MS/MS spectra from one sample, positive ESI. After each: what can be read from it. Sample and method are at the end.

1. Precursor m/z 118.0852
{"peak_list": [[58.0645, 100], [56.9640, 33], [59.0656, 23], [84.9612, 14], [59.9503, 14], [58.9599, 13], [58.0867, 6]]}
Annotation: Composition C5H12NO2+; not identified further. Confidence 0.96. tR 2.0 min.
Annotated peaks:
- m/z 58.0645 C3H8N+ (loss of C2H4O2)

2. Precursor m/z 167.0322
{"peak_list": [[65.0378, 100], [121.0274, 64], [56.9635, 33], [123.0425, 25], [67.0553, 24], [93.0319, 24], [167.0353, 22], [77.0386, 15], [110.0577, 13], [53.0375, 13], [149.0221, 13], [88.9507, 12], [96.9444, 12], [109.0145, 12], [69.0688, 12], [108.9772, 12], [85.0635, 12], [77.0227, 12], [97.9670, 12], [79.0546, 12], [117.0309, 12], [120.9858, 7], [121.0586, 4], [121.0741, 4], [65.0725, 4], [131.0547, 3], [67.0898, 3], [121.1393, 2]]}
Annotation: Ion C8H7O4+, likely [M+H]+ of C8H6O4; structure open. Confidence 0.92. tR 2.6 min.
Annotated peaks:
- m/z 53.0375 C4H5+ (loss of C4H2O4)
- m/z 65.0378 C5H5+ (loss of C3H2O4)
- m/z 77.0386 C6H5+ (loss of C2H2O4)
- m/z 79.0546 C6H7+ (loss of C2O4)
- m/z 93.0319 C6H5O+ (loss of C2H2O3)
- m/z 121.0274 C7H5O2+ (loss of CH2O2)
- m/z 123.0425 C7H7O2+ (loss of CO2)
- m/z 149.0221 C8H5O3+ (loss of H2O)
Candidates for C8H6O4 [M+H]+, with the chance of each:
- Benzoquinoneacetic acid, O=C1C=CC(=O)C(CC(=O)O)=C1: 7%
- 6-hydroxy-4H-1,3-benzodioxin-2-one, O=C1OCc2cc(O)ccc2O1: 5%
- something else: 88%

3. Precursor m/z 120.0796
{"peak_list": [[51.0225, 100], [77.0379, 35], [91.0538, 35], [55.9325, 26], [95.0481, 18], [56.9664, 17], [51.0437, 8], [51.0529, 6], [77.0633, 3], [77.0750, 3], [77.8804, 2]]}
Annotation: Composition C8H10N+; not identified further. Confidence 0.94. tR 3.3 min.
Annotated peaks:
- m/z 51.0225 C4H3+ (loss of C4H7N)
- m/z 77.0379 C6H5+ (loss of C2H5N)
- m/z 91.0538 C7H7+ (loss of CH3N)

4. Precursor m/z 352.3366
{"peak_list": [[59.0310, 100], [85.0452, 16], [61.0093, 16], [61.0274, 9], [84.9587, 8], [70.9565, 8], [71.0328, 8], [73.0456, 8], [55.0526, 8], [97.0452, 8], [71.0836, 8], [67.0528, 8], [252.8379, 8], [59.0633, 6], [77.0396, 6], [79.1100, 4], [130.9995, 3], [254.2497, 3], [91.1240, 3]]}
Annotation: No confident match or formula. tR 8.6 min.

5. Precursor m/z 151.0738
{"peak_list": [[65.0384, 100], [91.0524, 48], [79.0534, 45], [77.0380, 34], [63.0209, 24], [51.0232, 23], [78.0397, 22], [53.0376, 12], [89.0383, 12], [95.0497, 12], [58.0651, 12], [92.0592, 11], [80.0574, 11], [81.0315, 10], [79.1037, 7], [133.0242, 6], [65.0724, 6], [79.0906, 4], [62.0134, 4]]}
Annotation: Composition C9H11O2+; not identified further. Confidence 0.94. tR 9.8 min.
Annotated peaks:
- m/z 51.0232 C4H3+ (loss of C5H8O2)
- m/z 53.0376 C4H5+ (loss of C5H6O2)
- m/z 65.0384 C5H5+ (loss of C4H6O2)
- m/z 77.0380 C6H5+ (loss of C3H6O2)
- m/z 79.0534 C6H7+ (loss of C3H4O2)
- m/z 89.0383 C7H5+ (loss of C2H6O2)
- m/z 91.0524 C7H7+ (loss of C2H4O2)

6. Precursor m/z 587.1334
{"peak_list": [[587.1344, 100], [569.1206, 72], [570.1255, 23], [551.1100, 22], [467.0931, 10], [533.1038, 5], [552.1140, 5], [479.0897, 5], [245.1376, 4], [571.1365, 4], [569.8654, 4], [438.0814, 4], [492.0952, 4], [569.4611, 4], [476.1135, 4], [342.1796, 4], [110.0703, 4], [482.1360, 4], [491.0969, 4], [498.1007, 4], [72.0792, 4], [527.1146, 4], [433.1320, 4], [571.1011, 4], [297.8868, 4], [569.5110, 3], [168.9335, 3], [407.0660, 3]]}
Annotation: Schaftoside, O=c1cc(-c2ccc(O)cc2)oc2c(C3OCC(O)C(O)C3O)c(O)c(C3OC(CO)C(O)C(O)C3O)c(O)c12 or a close isomer (C26H28O14, [M+Na]+). Confidence 0.93. tR 21.0 min.
Annotated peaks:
- m/z 245.1376 C12H21O5+
- m/z 433.1320 C18H25O12+ (loss of C8H3NaO2)
- m/z 479.0897 C23H20NaO10+ (loss of C3H8O4)
- m/z 569.1206 C26H26NaO13+ (loss of H2O)
- m/z 571.1011 C25H24NaO14+ (loss of CH4)
- m/z 587.1344 precursor
Candidates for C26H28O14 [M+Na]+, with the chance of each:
- Schaftoside, O=c1cc(-c2ccc(O)cc2)oc2c(C3OCC(O)C(O)C3O)c(O)c(C3OC(CO)C(O)C(O)C3O)c(O)c12: 45%
- Isoschaftoside, O=c1cc(-c2ccc(O)cc2)oc2c(C3OC(CO)C(O)C(O)C3O)c(O)c(C3OCC(O)C(O)C3O)c(O)c12: 15%
- Apigenin 6-C-glucoside 8-C-arabinoside, O=c1cc(-c2ccc(O)cc2)oc2c(C3OC(CO)C(O)C3O)c(O)c(C3OC(CO)C(O)C(O)C3O)c(O)c12: 14%
- O=c1cc(-c2ccc(O)cc2)oc2c(C3OC(CO)C(O)C(O)C3O)c(O)c(C3OC(CO)C(O)C3O)c(O)c12: 5%
- 6-C-(alpha-arabinosyl)-8-C-(beta-arabinosyl)chrysoeriol, COc1cc(-c2cc(=O)c3c(O)c(C4OCC(O)C(O)C4O)c(O)c(C4OCC(O)C(O)C4O)c3o2)ccc1O: 4%
- something else: 17%

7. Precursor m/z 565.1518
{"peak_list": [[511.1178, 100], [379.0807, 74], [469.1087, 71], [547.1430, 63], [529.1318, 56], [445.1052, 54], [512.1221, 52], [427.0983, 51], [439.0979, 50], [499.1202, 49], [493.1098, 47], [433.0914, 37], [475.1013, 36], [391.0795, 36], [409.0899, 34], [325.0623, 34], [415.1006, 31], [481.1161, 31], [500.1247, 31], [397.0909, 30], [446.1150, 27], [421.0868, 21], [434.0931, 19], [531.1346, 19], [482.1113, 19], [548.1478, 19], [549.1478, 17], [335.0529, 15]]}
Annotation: Isoschaftoside, O=c1cc(-c2ccc(O)cc2)oc2c(C3OC(CO)C(O)C(O)C3O)c(O)c(C3OCC(O)C(O)C3O)c(O)c12 or a close isomer (C26H28O14, [M+H]+). Confidence 0.96. tR 21.0 min.
Annotated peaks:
- m/z 397.0909 C21H17O8+ (loss of C5H12O6)
- m/z 415.1006 C21H19O9+ (loss of C5H10O5)
- m/z 421.0868 C23H17O8+ (loss of C3H12O6)
- m/z 427.0983 C22H19O9+ (loss of C4H10O5)
- m/z 433.0914 C17H21O13+ (loss of C9H8O)
- m/z 434.0931 C24H18O8+•
- m/z 439.0979 C23H19O9+ (loss of C3H10O5)
- m/z 446.1150 C22H22O10+•
- m/z 469.1087 C24H21O10+ (loss of C2H8O4)
- m/z 493.1098 C26H21O10+ (loss of H8O4)
- m/z 499.1202 C25H23O11+ (loss of CH6O3)
- m/z 500.1247 C25H24O11+•
- m/z 511.1178 C26H23O11+ (loss of 3 H2O)
- m/z 529.1318 C26H25O12+ (loss of 2 H2O)
- m/z 547.1430 C26H27O13+ (loss of H2O)

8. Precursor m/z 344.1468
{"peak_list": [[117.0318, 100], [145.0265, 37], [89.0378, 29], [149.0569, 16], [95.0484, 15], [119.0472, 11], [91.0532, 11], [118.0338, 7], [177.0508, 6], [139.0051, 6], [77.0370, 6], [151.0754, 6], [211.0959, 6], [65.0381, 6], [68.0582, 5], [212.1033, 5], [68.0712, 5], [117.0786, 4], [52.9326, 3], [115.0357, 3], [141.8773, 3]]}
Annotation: Composition C19H22NO5+; not identified further. Likely class: Cinnamic acids and derivatives. Confidence 1.00. tR 23.1 min.
Annotated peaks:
- m/z 65.0381 C5H5+
- m/z 77.0370 C6H5+
- m/z 89.0378 C7H5+
- m/z 91.0532 C7H7+
- m/z 95.0484 C6H7O+
- m/z 117.0318 C8H5O+
- m/z 119.0472 C8H7O+
- m/z 145.0265 C9H5O2+ (loss of C10H17NO3)
- m/z 211.0959 C11H15O4+ (loss of C8H7NO)

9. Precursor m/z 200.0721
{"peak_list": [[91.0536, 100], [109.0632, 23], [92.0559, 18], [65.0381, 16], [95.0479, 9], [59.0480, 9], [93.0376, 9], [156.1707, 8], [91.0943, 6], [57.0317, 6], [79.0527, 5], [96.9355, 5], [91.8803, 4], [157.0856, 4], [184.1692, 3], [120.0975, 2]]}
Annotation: Composition C9H14NO2S+; not identified further. Confidence 0.99. tR 24.6 min.
Annotated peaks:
- m/z 59.0480 C3H7O+ (loss of C6H7NOS)
- m/z 65.0381 C5H5+ (loss of C4H9NO2S)
- m/z 79.0527 C6H7+ (loss of C3H7NO2S)
- m/z 91.0536 C7H7+ (loss of C2H7NO2S)
- m/z 95.0479 C6H7O+ (loss of C3H7NOS)
- m/z 109.0632 C7H9O+ (loss of C2H5NOS)

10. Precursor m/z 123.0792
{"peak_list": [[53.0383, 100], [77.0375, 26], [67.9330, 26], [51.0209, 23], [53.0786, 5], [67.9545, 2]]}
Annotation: Ion C8H11O+, likely [M+H]+ of C8H10O; structure open. Confidence 0.99. tR 30.1 min.
Annotated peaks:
- m/z 53.0383 C4H5+ (loss of C4H6O)
- m/z 77.0375 C6H5+ (loss of C2H6O)
Candidates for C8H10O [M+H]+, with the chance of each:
- 2-Phenylethanol, OCCc1ccccc1: 3%
- 3,4-Xylenol, Cc1ccc(O)cc1C: 3%
- 2-Ethylphenol, CCc1ccccc1O: 3%
- 1-Phenylethanol, CC(O)c1ccccc1: 3%
- something else: 88%

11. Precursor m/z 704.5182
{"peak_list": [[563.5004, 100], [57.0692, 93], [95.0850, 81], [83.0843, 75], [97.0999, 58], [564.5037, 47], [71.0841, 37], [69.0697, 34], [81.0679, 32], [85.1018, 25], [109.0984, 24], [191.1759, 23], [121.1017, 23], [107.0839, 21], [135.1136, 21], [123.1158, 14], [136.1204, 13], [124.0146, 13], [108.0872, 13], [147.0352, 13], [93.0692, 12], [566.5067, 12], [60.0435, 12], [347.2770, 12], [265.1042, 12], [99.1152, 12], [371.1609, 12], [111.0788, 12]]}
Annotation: Lipid: PE 33:1 (C38H74NO8P, [M+H]+). Only the total of carbons and double bonds is known. tR 36.1 min.
Annotated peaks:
- m/z 57.0692 C4H9+
- m/z 60.0435 C2H6NO+
- m/z 69.0697 C5H9+
- m/z 71.0841 C5H11+
- m/z 83.0843 C6H11+
- m/z 93.0692 C7H9+
- m/z 95.0850 C7H11+
- m/z 97.0999 C7H13+
- m/z 99.1152 C7H15+
- m/z 107.0839 C8H11+
- m/z 111.0788 C7H11O+
- m/z 123.1158 C9H15+
- m/z 124.0146 C2H7NO3P+
- m/z 265.1042 C14H17O5+
- m/z 347.2770 C19H39O5+
- m/z 563.5004 C36H67O4+ (loss of C2H8NO4P)

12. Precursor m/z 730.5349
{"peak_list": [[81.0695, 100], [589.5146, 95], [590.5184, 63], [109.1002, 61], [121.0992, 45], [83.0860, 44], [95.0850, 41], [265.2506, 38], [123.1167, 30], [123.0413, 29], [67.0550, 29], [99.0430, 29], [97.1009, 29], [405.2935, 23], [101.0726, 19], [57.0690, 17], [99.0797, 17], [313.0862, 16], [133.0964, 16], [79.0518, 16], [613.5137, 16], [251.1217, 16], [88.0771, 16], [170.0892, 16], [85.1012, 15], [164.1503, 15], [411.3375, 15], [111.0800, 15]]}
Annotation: phosphatidylethanolamine; PE 35:2; C40H76NO8P; [M+H]+. tR 37.0 min.
Annotated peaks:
- m/z 57.0690 C4H9+
- m/z 81.0695 C6H9+
- m/z 85.1012 C6H13+
- m/z 95.0850 C7H11+
- m/z 97.1009 C7H13+
- m/z 99.0430 C5H7O2+
- m/z 99.0797 C6H11O+
- m/z 109.1002 C8H13+
- m/z 111.0800 C7H11O+
- m/z 121.0992 C9H13+
- m/z 123.1167 C9H15+
- m/z 265.2506 C18H33O+
- m/z 589.5146 C38H69O4+ (loss of C2H8NO4P)
- m/z 590.5184 C34H73NO4P+ (loss of C6H4O4)

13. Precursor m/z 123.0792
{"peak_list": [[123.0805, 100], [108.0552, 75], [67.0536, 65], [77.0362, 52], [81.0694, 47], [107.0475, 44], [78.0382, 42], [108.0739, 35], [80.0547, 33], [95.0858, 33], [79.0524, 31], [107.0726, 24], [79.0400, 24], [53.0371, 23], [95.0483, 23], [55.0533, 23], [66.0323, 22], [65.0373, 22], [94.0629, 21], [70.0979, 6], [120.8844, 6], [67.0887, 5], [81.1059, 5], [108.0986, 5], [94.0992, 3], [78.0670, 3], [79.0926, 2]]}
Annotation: Composition C8H11O+; not identified further. Confidence 1.00. tR 37.5 min.
Annotated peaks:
- m/z 53.0371 C4H5+ (loss of C4H6O)
- m/z 55.0533 C4H7+ (loss of C4H4O)
- m/z 65.0373 C5H5+ (loss of C3H6O)
- m/z 67.0536 C5H7+ (loss of C3H4O)
- m/z 81.0694 C6H9+ (loss of C2H2O)
- m/z 95.0483 C6H7O+ (loss of C2H4)
- m/z 107.0475 C7H7O+ (loss of CH4)
- m/z 108.0552 C7H8O+•
- m/z 123.0805 precursor

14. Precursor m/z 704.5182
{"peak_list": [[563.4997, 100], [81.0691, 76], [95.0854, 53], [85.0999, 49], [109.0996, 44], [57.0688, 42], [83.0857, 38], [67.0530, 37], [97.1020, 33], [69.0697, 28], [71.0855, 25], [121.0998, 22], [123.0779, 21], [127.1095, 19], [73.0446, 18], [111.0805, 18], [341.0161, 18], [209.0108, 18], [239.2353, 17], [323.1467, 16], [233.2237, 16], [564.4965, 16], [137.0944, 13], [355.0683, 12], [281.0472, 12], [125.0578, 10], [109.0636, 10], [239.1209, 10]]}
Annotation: Level 3: PE 33:1 | C38H74NO8P | [M+H]+. Sum composition; the individual chains are not resolved. tR 38.6 min.
Annotated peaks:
- m/z 57.0688 C4H9+
- m/z 67.0530 C5H7+
- m/z 69.0697 C5H9+
- m/z 71.0855 C5H11+
- m/z 81.0691 C6H9+
- m/z 83.0857 C6H11+
- m/z 85.0999 C6H13+
- m/z 95.0854 C7H11+
- m/z 109.0636 C7H9O+
- m/z 109.0996 C8H13+
- m/z 111.0805 C7H11O+
- m/z 121.0998 C9H13+
- m/z 125.0578 C7H9O2+
- m/z 137.0944 C9H13O+
- m/z 233.2237 C17H29+
- m/z 239.2353 C16H31O+
- m/z 563.4997 C36H67O4+ (loss of C2H8NO4P)
- m/z 564.4965 C35H66NO4+ (loss of C3H9O4P)

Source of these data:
Organism or sample type: Brachypodium distachyon
Instrument: 6520 Quadrupole Time-of-Flight LC/MS
Run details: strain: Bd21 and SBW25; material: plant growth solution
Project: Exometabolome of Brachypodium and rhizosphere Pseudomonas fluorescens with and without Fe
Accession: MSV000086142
